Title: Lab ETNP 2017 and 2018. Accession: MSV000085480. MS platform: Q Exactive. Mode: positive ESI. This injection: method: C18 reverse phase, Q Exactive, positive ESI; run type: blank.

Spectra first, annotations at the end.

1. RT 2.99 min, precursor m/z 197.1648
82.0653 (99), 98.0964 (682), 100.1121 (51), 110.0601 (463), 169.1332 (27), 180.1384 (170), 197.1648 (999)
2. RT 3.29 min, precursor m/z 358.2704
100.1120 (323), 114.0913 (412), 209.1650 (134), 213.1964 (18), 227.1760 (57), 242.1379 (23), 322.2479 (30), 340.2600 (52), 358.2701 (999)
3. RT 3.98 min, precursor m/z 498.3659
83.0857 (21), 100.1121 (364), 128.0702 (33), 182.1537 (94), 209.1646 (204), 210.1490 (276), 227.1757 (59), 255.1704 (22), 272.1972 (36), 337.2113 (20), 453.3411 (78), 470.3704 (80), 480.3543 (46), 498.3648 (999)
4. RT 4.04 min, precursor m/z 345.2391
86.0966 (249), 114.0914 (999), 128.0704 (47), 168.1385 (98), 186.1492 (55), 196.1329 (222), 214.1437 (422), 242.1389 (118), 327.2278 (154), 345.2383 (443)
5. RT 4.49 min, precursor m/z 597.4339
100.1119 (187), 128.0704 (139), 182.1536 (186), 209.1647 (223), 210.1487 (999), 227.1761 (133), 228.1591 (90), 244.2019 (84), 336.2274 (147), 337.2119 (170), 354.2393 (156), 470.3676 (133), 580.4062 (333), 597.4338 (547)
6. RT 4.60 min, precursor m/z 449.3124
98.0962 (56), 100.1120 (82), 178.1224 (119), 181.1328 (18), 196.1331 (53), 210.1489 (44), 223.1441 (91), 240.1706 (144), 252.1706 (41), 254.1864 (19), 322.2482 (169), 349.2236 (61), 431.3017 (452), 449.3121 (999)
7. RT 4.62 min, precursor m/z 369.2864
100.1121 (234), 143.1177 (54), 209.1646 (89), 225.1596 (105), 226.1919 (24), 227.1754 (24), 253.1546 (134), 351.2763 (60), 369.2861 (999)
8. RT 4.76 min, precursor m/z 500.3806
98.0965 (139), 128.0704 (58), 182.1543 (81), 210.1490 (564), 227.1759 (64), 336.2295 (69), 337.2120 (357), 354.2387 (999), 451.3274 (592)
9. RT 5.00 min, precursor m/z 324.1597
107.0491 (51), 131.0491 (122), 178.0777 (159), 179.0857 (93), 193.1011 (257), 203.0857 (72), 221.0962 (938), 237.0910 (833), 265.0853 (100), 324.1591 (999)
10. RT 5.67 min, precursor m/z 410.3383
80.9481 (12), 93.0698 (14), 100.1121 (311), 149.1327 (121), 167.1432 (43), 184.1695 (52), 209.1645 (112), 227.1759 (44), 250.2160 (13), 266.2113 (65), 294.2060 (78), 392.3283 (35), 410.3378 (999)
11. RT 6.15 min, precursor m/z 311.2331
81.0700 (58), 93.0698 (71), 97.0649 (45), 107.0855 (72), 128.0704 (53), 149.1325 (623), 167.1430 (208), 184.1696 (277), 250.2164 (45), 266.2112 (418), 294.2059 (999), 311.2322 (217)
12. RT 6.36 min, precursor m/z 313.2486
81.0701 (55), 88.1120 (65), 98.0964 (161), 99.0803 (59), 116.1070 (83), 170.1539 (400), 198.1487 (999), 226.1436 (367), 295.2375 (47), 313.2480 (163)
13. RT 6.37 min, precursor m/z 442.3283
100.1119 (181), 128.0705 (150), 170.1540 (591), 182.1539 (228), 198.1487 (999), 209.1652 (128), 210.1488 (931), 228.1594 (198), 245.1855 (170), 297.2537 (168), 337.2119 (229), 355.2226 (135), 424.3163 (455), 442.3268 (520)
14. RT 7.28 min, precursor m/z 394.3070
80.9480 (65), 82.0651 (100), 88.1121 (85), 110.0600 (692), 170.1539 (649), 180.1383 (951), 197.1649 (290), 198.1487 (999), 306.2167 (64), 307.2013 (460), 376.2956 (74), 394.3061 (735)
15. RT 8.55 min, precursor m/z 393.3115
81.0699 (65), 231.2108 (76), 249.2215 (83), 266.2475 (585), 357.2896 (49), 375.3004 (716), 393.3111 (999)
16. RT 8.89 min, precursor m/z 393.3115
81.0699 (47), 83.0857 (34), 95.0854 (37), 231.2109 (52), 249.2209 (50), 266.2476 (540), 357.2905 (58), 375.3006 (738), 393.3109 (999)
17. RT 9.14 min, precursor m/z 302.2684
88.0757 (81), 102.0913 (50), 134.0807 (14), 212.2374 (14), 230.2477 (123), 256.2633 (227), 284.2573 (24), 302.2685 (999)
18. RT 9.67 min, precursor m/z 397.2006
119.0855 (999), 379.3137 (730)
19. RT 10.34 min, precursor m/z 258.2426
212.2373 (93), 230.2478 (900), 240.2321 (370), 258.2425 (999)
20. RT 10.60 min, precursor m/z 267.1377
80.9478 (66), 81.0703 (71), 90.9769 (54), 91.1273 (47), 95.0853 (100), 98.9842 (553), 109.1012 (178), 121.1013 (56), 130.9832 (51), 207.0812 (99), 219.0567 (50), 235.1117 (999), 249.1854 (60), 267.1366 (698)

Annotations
1 (197.1648): Ion formula C11H21N2O+; adduct and structure open.
2 (358.2704): C18H36N3O4+; most likely C18H35N3O4 as [M+H]+. No structure assigned. Likely class: Fatty Acyls.
Candidates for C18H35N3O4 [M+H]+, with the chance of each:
0.06 6-[6-(6-aminohexanoylamino)hexanoylamino]hexanoic acid, NCCCCCC(=O)NCCCCCC(=O)NCCCCCC(=O)O
0.05 NCCCCCCNC(=O)CCCCC(=O)NCCCCCC(=O)O (in silico)
0.89 other
3 (498.3659): C25H48N5O5+; most likely C25H47N5O5 as [M+H]+. No structure assigned.
4 (345.2391): C17H33N2O5+; most likely C17H32N2O5 as [M+H]+. No structure assigned. Likely class: Fatty Acyls.
5 (597.4339): C30H57N6O6+; most likely C30H56N6O6 as [M+H]+. No structure assigned. Likely class: Fatty Acyls.
Candidates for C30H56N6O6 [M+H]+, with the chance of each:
0.14 NC(=O)CCCCC(=O)NCCCCCCNC(=O)CCCCC(=O)NCCCCCCNC(=O)CCCCC(N)=O (in silico)
0.86 other
6 (449.3124): Ion formula C24H41N4O4+; adduct and structure open.
7 (369.2864): Formula C19H36N4O3 ([M+H]+), rings plus double bonds: 4. No structure assigned.
8 (500.3806): Ion formula C25H50N5O5+; adduct and structure open. Another ion of the same compound would help confirm this.
9 (324.1597): Ion formula C20H22NO3+; adduct and structure open.
10 (410.3383): Best ion formula, uncertain: C23H44N3O3+.
11 (311.2331): Best ion formula, uncertain: C17H31N2O3+.
12 (313.2486): C17H33N2O3+; most likely C17H32N2O3 as [M+H]+. No structure assigned.
Candidates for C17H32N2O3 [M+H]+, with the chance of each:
0.11 CCCCCNC(=O)CCCCC(=O)NCCCCCC=O (in silico)
0.89 other
13 (442.3283): C23H44N3O5+; most likely C23H43N3O5 as [M+H]+. No structure assigned.
14 (394.3070): Ion formula C22H40N3O3+; adduct and structure open.
15 (393.3115): Ion formula C23H41N2O3+; adduct and structure open.
16 (393.3115): Ion formula C23H41N2O3+; adduct and structure open.
17 (302.2684): C17H36NO3+; most likely C17H35NO3 as [M+H]+. No structure assigned. Likely class: Carboxylic acids and derivatives.
Candidates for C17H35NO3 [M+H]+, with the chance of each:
0.28 2-[dodecyl(2-hydroxyethyl)amino]propanoic acid, CCCCCCCCCCCCN(CCO)C(C)C(=O)O
0.72 other
18 (397.2006): Ion formula C24H29O5+; adduct and structure open.
Candidates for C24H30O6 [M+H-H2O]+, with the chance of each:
0.21 Dimethyldibenzylidene sorbitol, Cc1ccc(C2OC3COC(c4ccc(C)c(C)c4)OC3C(C(O)CO)O2)cc1C
0.07 Cc1ccc(C)c(C2OC3COC(c4cc(C)ccc4C)OC3C(C(O)CO)O2)c1
0.72 other
19 (258.2426): C15H32NO2+; most likely C15H31NO2 as [M+H]+. No structure assigned.
20 (267.1377): Ion formula C18H19O2+; adduct and structure open.
